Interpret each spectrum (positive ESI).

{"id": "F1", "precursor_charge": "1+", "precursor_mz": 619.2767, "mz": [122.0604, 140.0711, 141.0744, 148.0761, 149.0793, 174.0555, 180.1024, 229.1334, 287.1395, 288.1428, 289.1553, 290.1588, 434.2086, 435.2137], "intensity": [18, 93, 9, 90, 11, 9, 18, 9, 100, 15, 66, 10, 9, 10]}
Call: Ion C33H39N4O8+, likely [M+H]+ of C33H38N4O8; structure open. RT 3.6 min.
Ranked candidates for C33H38N4O8 [M+H]+: C=CC1=C(C)C(Cc2[nH]c(C3c4[nH]c(CC5NC(=O)C(C)=C5CCO)c(C)c4C(=O)C3C(=O)O)c(CCC(=O)O)c2C)NC1=O (in silico): 0.19; not listed: 0.81
Peak assignments: 122.0604 C7H8NO+; 140.0711 C7H10NO2+; 148.0761 C9H10NO+; 174.0555 C10H8NO2+; 180.1024 C10H14NO2+; 229.1334 C14H17N2O+; 287.1395 C16H19N2O3+; 289.1553 C16H21N2O3+; 434.2086 C25H28N3O4+; 435.2137 C22H31N2O7+

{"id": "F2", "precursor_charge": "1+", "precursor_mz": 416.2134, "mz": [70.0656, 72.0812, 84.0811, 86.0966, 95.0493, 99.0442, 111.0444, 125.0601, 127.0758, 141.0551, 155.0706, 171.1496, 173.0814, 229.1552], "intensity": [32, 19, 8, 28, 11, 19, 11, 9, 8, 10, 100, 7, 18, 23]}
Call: The ion is C16H34NO11+. RT 1.9 min.
Peak assignments: 95.0493 C6H7O+; 99.0442 C5H7O2+; 111.0444 C6H7O2+; 125.0601 C7H9O2+; 127.0758 C7H11O2+; 141.0551 C7H9O3+; 155.0706 C8H11O3+; 173.0814 C8H13O4+

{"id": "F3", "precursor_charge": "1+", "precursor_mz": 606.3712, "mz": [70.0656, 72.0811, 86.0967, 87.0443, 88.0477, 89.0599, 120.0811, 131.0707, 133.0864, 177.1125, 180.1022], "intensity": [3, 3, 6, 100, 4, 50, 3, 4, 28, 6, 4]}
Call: Ion C26H56NO14+, likely [M+NH4]+ of C26H52O14; structure open. Class: Carboxylic acids and derivatives. RT 3.0 min.
Ranked candidates for C26H52O14 [M+NH4]+: CC(=O)OCCOCCOCCOCCOCCOCCOCCOCCOCCOCCOCCOCCO (in silico): 0.23; not listed: 0.77
Peak assignments: 87.0443 C4H7O2+; 89.0599 C4H9O2+; 131.0707 C6H11O3+; 133.0864 C6H13O3+; 177.1125 C8H17O4+

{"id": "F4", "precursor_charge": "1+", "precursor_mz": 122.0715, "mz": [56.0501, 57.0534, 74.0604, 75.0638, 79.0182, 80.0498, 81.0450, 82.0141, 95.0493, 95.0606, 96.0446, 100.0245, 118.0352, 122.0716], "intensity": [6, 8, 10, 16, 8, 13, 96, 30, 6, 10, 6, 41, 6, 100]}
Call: The ion is C6H8N3+. RT 0.3 min.
Peak assignments: 56.0501 C3H6N+; 80.0498 C5H6N+; 81.0450 C4H5N2+; 95.0606 C5H7N2+; 122.0716 C6H8N3+ precursor

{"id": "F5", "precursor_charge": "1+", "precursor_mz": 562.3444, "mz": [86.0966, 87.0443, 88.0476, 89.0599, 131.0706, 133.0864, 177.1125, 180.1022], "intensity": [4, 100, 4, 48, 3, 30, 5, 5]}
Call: Ion C24H52NO13+, likely [M+NH4]+ of C24H48O13; structure open. RT 3.0 min.
Ranked candidates for C24H48O13 [M+NH4]+: CC(=O)OCCOCCOCCOCCOCCOCCOCCOCCOCCOCCOCCO (in silico): 0.22; not listed: 0.78
Peak assignments: 87.0443 C4H7O2+; 89.0599 C4H9O2+; 133.0864 C6H13O3+; 177.1125 C8H17O4+; 180.1022 C10H14NO2+

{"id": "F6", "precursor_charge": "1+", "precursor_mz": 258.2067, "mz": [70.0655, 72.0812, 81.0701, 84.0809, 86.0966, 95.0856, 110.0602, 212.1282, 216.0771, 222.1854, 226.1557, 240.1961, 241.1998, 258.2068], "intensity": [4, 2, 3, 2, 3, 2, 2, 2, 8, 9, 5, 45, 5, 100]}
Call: Ion C14H28NO3+, likely [M+H]+ of C14H27NO3; structure open. RT 2.6 min.
Peak assignments: 70.0655 C4H8N+; 81.0701 C6H9+; 84.0809 C5H10N+; 86.0966 C5H12N+; 95.0856 C7H11+; 222.1854 C14H24NO+; 240.1961 C14H26NO2+; 258.2068 C14H28NO3+ precursor

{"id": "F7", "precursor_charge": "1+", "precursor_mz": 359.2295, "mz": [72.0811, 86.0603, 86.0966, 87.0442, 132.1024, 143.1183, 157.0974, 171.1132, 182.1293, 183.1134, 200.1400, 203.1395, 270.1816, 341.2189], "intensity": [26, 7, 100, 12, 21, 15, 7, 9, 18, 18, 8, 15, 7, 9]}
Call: Ion C16H31N4O5+, likely [M+H]+ of C16H30N4O5; structure open. RT 2.1 min.
Peak assignments: 72.0811 C4H10N+; 86.0603 C4H8NO+; 86.0966 C5H12N+; 87.0442 C4H7O2+; 132.1024 C6H14NO2+; 143.1183 C7H15N2O+; 157.0974 C7H13N2O2+; 171.1132 C8H15N2O2+; 182.1293 C9H16N3O+; 183.1134 C9H15N2O2+; 200.1400 C9H18N3O2+; 203.1395 C9H19N2O3+; 270.1816 C13H24N3O3+; 341.2189 C16H29N4O4+

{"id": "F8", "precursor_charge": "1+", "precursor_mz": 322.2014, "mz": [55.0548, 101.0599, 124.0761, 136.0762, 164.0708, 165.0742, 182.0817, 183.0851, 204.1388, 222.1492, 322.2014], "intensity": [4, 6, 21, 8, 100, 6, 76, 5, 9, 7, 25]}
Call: The ion is C18H28NO4+. RT 2.7 min.
Peak assignments: 101.0599 C5H9O2+; 124.0761 C7H10NO+; 136.0762 C8H10NO+; 164.0708 C9H10NO2+; 182.0817 C9H12NO3+; 204.1388 C13H18NO+; 222.1492 C13H20NO2+; 322.2014 C18H28NO4+ precursor

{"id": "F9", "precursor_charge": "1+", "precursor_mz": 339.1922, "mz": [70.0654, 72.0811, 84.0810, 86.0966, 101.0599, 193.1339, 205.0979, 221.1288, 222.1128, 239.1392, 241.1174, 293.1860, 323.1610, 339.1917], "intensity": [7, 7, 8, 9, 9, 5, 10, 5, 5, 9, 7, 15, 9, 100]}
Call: Ion formula probably C17H27N2O5+. RT 2.2 min.
Peak assignments: 70.0654 C4H8N+; 72.0811 C4H10N+; 84.0810 C5H10N+; 86.0966 C5H12N+; 101.0599 C5H9O2+; 193.1339 C11H17N2O+; 205.0979 C11H13N2O2+; 221.1288 C12H17N2O2+; 222.1128 C12H16NO3+; 239.1392 C12H19N2O3+; 293.1860 C16H25N2O3+; 323.1610 C16H23N2O5+; 339.1917 C17H27N2O5+ precursor

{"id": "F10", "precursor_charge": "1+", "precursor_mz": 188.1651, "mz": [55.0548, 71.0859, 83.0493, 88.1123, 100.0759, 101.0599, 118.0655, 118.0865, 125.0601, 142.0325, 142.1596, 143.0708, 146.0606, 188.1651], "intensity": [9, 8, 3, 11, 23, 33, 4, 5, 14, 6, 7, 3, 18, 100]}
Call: Ion C10H22NO2+, likely [M+H]+ of C10H21NO2; structure open. RT 1.2 min.
Ranked candidates for C10H21NO2 [M+H]+: 5-(pentan-2-ylamino)pentanoic acid, CCCC(C)NCCCCC(=O)O: 0.05; 3-methyl-2-(pentan-2-ylamino)butanoic acid, CCCC(C)NC(C(=O)O)C(C)C: 0.05; not listed: 0.90
Peak assignments: 55.0548 C4H7+; 71.0859 C5H11+; 83.0493 C5H7O+; 88.1123 C5H14N+; 100.0759 C5H10NO+; 101.0599 C5H9O2+; 118.0865 C5H12NO2+; 142.1596 C9H20N+; 188.1651 C10H22NO2+ precursor

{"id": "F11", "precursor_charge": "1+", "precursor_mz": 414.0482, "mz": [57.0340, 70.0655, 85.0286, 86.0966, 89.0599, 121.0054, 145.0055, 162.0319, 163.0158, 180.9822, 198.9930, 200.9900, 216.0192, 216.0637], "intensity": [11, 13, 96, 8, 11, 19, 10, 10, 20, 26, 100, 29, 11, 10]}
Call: The ion is C12H23Cl3NO8+. RT 2.4 min.
Peak assignments: 57.0340 C3H5O+; 85.0286 C4H5O2+; 89.0599 C4H9O2+; 121.0054 C4H6ClO2+; 145.0055 C6H6ClO2+; 162.0319 C6H9ClNO2+; 163.0158 C6H8ClO3+; 180.9822 C6H7Cl2O2+; 198.9930 C6H9Cl2O3+; 216.0192 C6H12Cl2NO3+; 216.0637 C6H15ClNO5+

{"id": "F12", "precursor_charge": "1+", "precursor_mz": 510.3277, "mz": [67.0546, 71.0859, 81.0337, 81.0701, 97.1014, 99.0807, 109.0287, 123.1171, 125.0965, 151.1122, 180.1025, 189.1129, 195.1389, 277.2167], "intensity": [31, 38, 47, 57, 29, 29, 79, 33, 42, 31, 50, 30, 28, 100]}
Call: The ion is C24H48NO10+. RT 3.5 min.
Peak assignments: 67.0546 C5H7+; 71.0859 C5H11+; 81.0337 C5H5O+; 81.0701 C6H9+; 97.1014 C7H13+; 99.0807 C6H11O+; 109.0287 C6H5O2+; 123.1171 C9H15+; 125.0965 C8H13O+; 151.1122 C10H15O+; 180.1025 C10H14NO2+; 189.1129 C9H17O4+; 195.1389 C12H19O2+; 277.2167 C18H29O2+

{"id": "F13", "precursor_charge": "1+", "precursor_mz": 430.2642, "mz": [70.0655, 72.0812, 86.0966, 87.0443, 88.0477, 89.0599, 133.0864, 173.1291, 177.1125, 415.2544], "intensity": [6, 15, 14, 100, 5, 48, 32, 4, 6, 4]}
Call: Ion C18H40NO10+, likely [M+NH4]+ of C18H36O10; structure open. RT 2.8 min.
Ranked candidates for C18H36O10 [M+NH4]+: CC(=O)OCCOCCOCCOCCOCCOCCOCCOCCO (in silico): 0.19; OCCOCCOCCOC=COCCOCCOCCOCCOCCO: 0.04; not listed: 0.77
Peak assignments: 87.0443 C4H7O2+; 89.0599 C4H9O2+; 133.0864 C6H13O3+; 177.1125 C8H17O4+

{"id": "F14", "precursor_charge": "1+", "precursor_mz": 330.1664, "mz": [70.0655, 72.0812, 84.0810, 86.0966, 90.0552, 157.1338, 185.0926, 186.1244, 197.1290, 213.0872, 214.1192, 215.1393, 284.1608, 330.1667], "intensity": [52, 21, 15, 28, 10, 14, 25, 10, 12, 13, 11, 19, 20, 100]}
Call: Ion C14H24N3O6+, likely [M+H]+ of C14H23N3O6; structure open. RT 0.6 min.
Ranked candidates for C14H23N3O6 [M+H]+: Pro-Asp-Val, CC(C)C(NC(=O)C(CC(=O)O)NC(=O)C1CCCN1)C(=O)O: 0.09; Asp-Pro-Val, CC(C)C(NC(=O)C1CCCN1C(=O)C(N)CC(=O)O)C(=O)O: 0.07; not listed: 0.84
Peak assignments: 70.0655 C4H8N+; 72.0812 C4H10N+; 84.0810 C5H10N+; 86.0966 C5H12N+; 90.0552 C3H8NO2+; 157.1338 C8H17N2O+; 185.0926 C8H13N2O3+; 186.1244 C8H16N3O2+; 197.1290 C10H17N2O2+; 213.0872 C9H13N2O4+; 214.1192 C9H16N3O3+; 215.1393 C10H19N2O3+; 284.1608 C13H22N3O4+; 330.1667 C14H24N3O6+ precursor

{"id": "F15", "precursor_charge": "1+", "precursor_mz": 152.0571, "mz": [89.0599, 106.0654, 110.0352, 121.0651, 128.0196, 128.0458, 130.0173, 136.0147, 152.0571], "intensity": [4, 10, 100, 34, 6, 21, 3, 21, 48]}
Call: The ion is C5H6N5O+. RT 0.4 min.
Peak assignments: 110.0352 C4H4N3O+; 152.0571 C5H6N5O+ precursor

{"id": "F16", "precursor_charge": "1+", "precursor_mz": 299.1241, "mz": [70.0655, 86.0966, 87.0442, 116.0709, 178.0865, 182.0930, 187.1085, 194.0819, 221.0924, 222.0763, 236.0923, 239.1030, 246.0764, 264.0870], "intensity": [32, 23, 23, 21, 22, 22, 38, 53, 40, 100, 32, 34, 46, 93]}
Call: Ion formula probably C13H19N2O6+. RT 0.9 min.
Ranked candidates for C13H15NO6 [M+NH4]+: O=C(O)CCc1cc(O)c2n(c1=O)C(C(=O)O)CCC2: 0.16; not listed: 0.84
Peak assignments: 70.0655 C4H8N+; 86.0966 C5H12N+; 87.0442 C4H7O2+; 116.0709 C5H10NO2+; 178.0865 C10H12NO2+; 187.1085 C8H15N2O3+; 194.0819 C10H12NO3+; 221.0924 C11H13N2O3+; 222.0763 C11H12NO4+; 236.0923 C12H14NO4+; 239.1030 C11H15N2O4+; 246.0764 C13H12NO4+; 264.0870 C13H14NO5+

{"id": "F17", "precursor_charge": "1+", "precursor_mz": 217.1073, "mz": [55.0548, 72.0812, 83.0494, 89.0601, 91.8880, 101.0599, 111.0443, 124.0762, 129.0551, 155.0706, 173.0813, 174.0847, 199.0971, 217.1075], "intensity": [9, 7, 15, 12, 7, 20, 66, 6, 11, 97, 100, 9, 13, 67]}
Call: The ion is C10H17O5+. RT 2.7 min.
Peak assignments: 55.0548 C4H7+; 83.0494 C5H7O+; 89.0601 C4H9O2+; 101.0599 C5H9O2+; 111.0443 C6H7O2+; 129.0551 C6H9O3+; 155.0706 C8H11O3+; 173.0813 C8H13O4+; 199.0971 C10H15O4+; 217.1075 C10H17O5+ precursor

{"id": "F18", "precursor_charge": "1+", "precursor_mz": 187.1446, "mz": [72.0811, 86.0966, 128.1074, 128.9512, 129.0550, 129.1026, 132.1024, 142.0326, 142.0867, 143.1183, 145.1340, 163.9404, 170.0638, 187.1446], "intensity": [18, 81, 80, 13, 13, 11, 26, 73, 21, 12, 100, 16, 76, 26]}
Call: [M+H]+ of C9H18N2O2: N-(5-acetamidopentyl)acetamide, CC(=O)NCCCCCNC(C)=O. RT 0.8 min.
Ranked candidates for C9H18N2O2 [M+H]+: N-(5-acetamidopentyl)acetamide, CC(=O)NCCCCCNC(C)=O: 0.92; not listed: 0.08
Peak assignments: 72.0811 C4H10N+; 86.0966 C5H12N+; 128.1074 C7H14NO+; 129.1026 C6H13N2O+; 132.1024 C6H14NO2+; 142.0867 C7H12NO2+; 143.1183 C7H15N2O+; 145.1340 C7H17N2O+; 187.1446 C9H19N2O2+ precursor

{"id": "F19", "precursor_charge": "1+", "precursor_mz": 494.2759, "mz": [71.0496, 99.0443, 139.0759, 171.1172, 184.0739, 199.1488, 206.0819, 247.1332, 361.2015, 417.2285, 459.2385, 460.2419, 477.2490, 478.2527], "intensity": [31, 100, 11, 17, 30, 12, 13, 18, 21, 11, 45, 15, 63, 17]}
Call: Ion C26H40NO8+, likely [M+NH4]+ of C26H36O8; structure open. RT 3.2 min.
Peak assignments: 71.0496 C4H7O+; 99.0443 C5H7O2+; 139.0759 C8H11O2+; 171.1172 C13H15+; 184.0739 C9H12O4+•; 199.1488 C15H19+; 206.0819 C11H12NO3+; 247.1332 C15H19O3+; 361.2015 C21H29O5+; 417.2285 C24H33O6+; 459.2385 C26H35O7+; 477.2490 C26H37O8+

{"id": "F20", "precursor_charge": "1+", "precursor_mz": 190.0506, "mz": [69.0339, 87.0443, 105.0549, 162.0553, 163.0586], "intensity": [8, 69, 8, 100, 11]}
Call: The ion is C10H8NO3+. RT 2.0 min.
Ranked candidates for C10H7NO3 [M+H]+: Kynurenic acid, O=C(O)c1cc(=O)c2ccccc2[nH]1: 0.06; 8-hydroxy-2-quinolinecarboxylic acid, O=C(O)c1ccc2cccc(O)c2n1: 0.06; not listed: 0.88
Peak assignments: 69.0339 C4H5O+; 162.0553 C9H8NO2+

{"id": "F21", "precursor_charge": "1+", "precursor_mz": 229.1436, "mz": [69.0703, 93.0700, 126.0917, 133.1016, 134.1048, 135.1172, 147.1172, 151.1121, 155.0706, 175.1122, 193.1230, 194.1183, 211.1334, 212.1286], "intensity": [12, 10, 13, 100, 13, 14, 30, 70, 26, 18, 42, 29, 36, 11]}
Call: Ion C12H21O4+, likely [M+H]+ of C12H20O4; structure open. RT 2.6 min.
Ranked candidates for C12H20O4 [M+H]+: 11-hydroxy-9,10-dihydrojasmonic acid, CC(O)CCCC1C(=O)CCC1CC(=O)O: 0.09; 12-hydroxy-9,10-dihydrojasmonic acid, O=C(O)CC1CCC(=O)C1CCCCCO: 0.06; CCC(O)CCC1C(=O)CCC1CC(=O)O (in silico): 0.03; not listed: 0.82
Peak assignments: 69.0703 C5H9+; 93.0700 C7H9+; 133.1016 C10H13+; 135.1172 C10H15+; 147.1172 C11H15+; 151.1121 C10H15O+; 155.0706 C8H11O3+; 175.1122 C12H15O+; 193.1230 C12H17O2+; 211.1334 C12H19O3+

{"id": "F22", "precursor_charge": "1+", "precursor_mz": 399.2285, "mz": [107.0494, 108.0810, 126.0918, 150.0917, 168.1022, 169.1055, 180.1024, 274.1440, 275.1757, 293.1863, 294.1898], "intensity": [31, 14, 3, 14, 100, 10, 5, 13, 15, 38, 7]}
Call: Ion C23H31N2O4+, likely [M+H]+ of C23H30N2O4; structure open. RT 3.8 min.
Peak assignments: 107.0494 C7H7O+; 108.0810 C7H10N+; 150.0917 C9H12NO+; 168.1022 C9H14NO2+; 180.1024 C10H14NO2+; 274.1440 C16H20NO3+; 275.1757 C16H23N2O2+; 293.1863 C16H25N2O3+

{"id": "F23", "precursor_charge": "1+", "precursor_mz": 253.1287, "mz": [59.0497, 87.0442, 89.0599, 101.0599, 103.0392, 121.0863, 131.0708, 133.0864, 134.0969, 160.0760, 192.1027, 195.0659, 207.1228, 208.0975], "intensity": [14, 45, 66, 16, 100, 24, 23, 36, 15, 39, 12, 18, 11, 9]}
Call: Ion C10H21O7+, likely [M+H]+ of C10H20O7; structure open. RT 1.0 min.
Peak assignments: 59.0497 C3H7O+; 87.0442 C4H7O2+; 89.0599 C4H9O2+; 101.0599 C5H9O2+; 103.0392 C4H7O3+; 121.0863 C5H13O3+; 131.0708 C6H11O3+; 133.0864 C6H13O3+; 207.1228 C9H19O5+

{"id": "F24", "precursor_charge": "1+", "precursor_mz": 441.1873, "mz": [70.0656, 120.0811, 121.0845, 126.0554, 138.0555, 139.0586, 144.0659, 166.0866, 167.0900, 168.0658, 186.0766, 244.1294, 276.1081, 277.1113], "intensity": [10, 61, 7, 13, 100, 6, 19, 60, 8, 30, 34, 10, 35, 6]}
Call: Ion C20H29N2O9+, likely [M+H]+ of C20H28N2O9; structure open. RT 0.5 min.
Peak assignments: 70.0656 C4H8N+; 120.0811 C8H10N+; 126.0554 C6H8NO2+; 138.0555 C7H8NO2+; 144.0659 C6H10NO3+; 166.0866 C9H12NO2+; 168.0658 C8H10NO3+; 186.0766 C8H12NO4+; 276.1081 C11H18NO7+

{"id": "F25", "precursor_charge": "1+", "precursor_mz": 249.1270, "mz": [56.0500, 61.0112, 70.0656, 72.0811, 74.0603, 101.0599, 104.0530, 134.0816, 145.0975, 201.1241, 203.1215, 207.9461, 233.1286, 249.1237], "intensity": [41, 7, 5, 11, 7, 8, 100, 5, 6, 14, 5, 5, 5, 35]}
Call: Level 3: C10H20N2O3S | [M+H]+ | met-val or isomer | O=C(O)C(NC(=O)C(N)CCSC)C(C)C. RT 0.7 min.
Peak assignments: 56.0500 C3H6N+; 61.0112 C2H5S+; 70.0656 C4H8N+; 72.0811 C4H10N+; 74.0603 C3H8NO+; 104.0530 C4H10NS+; 201.1241 C9H17N2O3+; 203.1215 C9H19N2OS+

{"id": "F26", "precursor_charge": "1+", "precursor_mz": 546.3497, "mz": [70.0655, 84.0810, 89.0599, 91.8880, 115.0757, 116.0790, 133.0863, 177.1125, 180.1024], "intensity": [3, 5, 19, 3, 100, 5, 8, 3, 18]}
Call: Ion C24H52NO12+, likely [M+NH4]+ of C24H48O12; structure open. RT 3.4 min.
Ranked candidates for C24H48O12 [M+NH4]+: CC(C)C(=O)OCCOCCOCCOCCOCCOCCOCCOCCOCCOCCO: 0.34; CCCC(=O)OCCOCCOCCOCCOCCOCCOCCOCCOCCOCCO (in silico): 0.09; C=COCCOCCOCCOCCOCCOCCOCCOCCOCCOCCOCCO: 0.05; not listed: 0.52
Peak assignments: 89.0599 C4H9O2+; 115.0757 C6H11O2+; 133.0863 C6H13O3+; 180.1024 C10H14NO2+

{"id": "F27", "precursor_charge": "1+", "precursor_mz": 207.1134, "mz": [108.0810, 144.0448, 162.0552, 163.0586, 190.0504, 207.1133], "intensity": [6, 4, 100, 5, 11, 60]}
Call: The ion is C11H15N2O2+. RT 0.7 min.
Peak assignments: 108.0810 C7H10N+; 144.0448 C9H6NO+; 162.0552 C9H8NO2+; 207.1133 C11H15N2O2+ precursor

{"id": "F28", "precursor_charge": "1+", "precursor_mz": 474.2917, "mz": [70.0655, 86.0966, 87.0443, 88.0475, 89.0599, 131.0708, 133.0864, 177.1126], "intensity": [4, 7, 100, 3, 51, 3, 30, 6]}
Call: Ion C20H44NO11+, likely [M+NH4]+ of C20H40O11; structure open. RT 2.9 min.
Ranked candidates for C20H40O11 [M+NH4]+: CC(=O)OCCOCCOCCOCCOCCOCCOCCOCCOCCO (in silico): 0.23; not listed: 0.77
Peak assignments: 87.0443 C4H7O2+; 89.0599 C4H9O2+; 133.0864 C6H13O3+; 177.1126 C8H17O4+

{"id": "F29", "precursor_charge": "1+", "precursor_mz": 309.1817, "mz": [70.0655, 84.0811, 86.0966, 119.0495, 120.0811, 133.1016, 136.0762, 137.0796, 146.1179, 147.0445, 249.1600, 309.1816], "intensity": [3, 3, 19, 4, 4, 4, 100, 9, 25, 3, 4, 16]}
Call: Level 3: related to the [M+H]+ ion of H-Tyr-Leu-OH, CC(C)CC(NC(=O)C(N)Cc1ccc(O)cc1)C(=O)O, with +CH2 (+14.0157 Da). Likely C16H24N2O4, observed as [M+H]+. Likely change: one more CH2 (methylated form or homolog). The scaffold is a hypothesis. RT 2.7 min.
Peak assignments: 70.0655 C4H8N+; 84.0811 C5H10N+; 86.0966 C5H12N+; 119.0495 C8H7O+; 120.0811 C8H10N+; 136.0762 C8H10NO+; 146.1179 C7H16NO2+; 249.1600 C14H21N2O2+; 309.1816 C16H25N2O4+ precursor

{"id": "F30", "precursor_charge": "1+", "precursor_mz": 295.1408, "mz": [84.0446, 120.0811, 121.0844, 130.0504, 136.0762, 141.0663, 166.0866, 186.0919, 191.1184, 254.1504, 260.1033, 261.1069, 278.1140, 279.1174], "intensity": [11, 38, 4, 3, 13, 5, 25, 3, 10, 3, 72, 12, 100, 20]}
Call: Ion C13H19N4O4+, likely [M+NH4]+ of C13H15N3O4; structure open. RT 1.8 min.
Peak assignments: 84.0446 C4H6NO+; 120.0811 C8H10N+; 136.0762 C8H10NO+; 141.0663 C6H9N2O2+; 166.0866 C9H12NO2+; 191.1184 C11H15N2O+; 260.1033 C13H14N3O3+; 278.1140 C13H16N3O4+

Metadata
Organism: Homo sapiens
Instrument: Q Exactive
Study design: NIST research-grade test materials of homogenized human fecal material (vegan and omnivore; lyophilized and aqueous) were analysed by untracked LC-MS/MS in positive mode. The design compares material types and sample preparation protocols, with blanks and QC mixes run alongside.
Sample: material form: aqueous; method: Q Exactive, C18 reverse phase, positive mode; treatment: vegan diet; material: feces; extract: methanol-water (1:1)
Project: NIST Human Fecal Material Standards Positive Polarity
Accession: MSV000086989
